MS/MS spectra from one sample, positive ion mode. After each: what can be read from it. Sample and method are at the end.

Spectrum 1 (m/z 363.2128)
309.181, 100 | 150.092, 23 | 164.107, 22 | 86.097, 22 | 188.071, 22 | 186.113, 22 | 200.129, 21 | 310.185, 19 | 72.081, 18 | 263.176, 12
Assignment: Likely formula C16H30N2O7 ([M+H]+, ion C16H31N2O7+). (p = 0.94). tR 1.1 min.
Peak assignments: 72.081 C4H10N+; 86.097 C5H12N+; 150.092 C9H12NO+; 164.107 C10H14NO+; 186.113 C9H16NO3+; 188.071 C11H10NO2+; 200.129 C10H18NO3+; 263.176 C15H23N2O2+; 309.181 C16H25N2O4+ (loss of 3 H2O)

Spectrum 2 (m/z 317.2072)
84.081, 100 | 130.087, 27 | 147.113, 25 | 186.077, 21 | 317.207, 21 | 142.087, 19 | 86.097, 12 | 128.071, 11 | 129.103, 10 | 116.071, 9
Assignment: Likely formula C15H28N2O5 ([M+H]+, ion C15H29N2O5+). Likely class: Carboxylic acids and derivatives. (p = 0.78). tR 1.1 min.
Peak assignments: 84.081 C5H10N+; 86.097 C5H12N+; 116.071 C5H10NO2+; 128.071 C6H10NO2+; 129.103 C6H13N2O+; 130.087 C6H12NO2+; 142.087 C7H12NO2+; 147.113 C6H15N2O2+; 186.077 C8H12NO4+; 317.207 C15H29N2O5+ precursor
Chance of each structure for C15H28N2O5 [M+H]+: 0.13 9-[[(5S)-5-amino-5-carboxypentyl]amino]-9-oxononanoic acid, NC(CCCCNC(=O)CCCCCCCC(=O)O)C(=O)O; 0.04 9-[[(1S)-5-amino-1-carboxypentyl]amino]-9-oxononanoic acid, NCCCCC(NC(=O)CCCCCCCC(=O)O)C(=O)O (in silico); 0.83 none of these

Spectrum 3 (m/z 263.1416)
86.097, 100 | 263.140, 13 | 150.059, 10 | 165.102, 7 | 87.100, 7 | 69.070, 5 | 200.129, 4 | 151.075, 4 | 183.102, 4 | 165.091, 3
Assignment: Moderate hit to H-Ile-Met-OH, O=C(O)C(CCSC)NC(=O)C(N)C(C)CC; C11H22N2O3S as [M+H]+. The formula is firmer than the structure. Ambiguous: Leu-met (CSCCC(NC(=O)C(N)CC(C)C)C(=O)O) fits too. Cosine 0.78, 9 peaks. tR 1.0 min.
Peak assignments: 69.070 C5H9+; 86.097 C5H12N+; 150.059 C5H12NO2S+; 263.140 C11H23N2O3S+ precursor

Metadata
Organism: Homo sapiens
MS platform: Q Exactive
Study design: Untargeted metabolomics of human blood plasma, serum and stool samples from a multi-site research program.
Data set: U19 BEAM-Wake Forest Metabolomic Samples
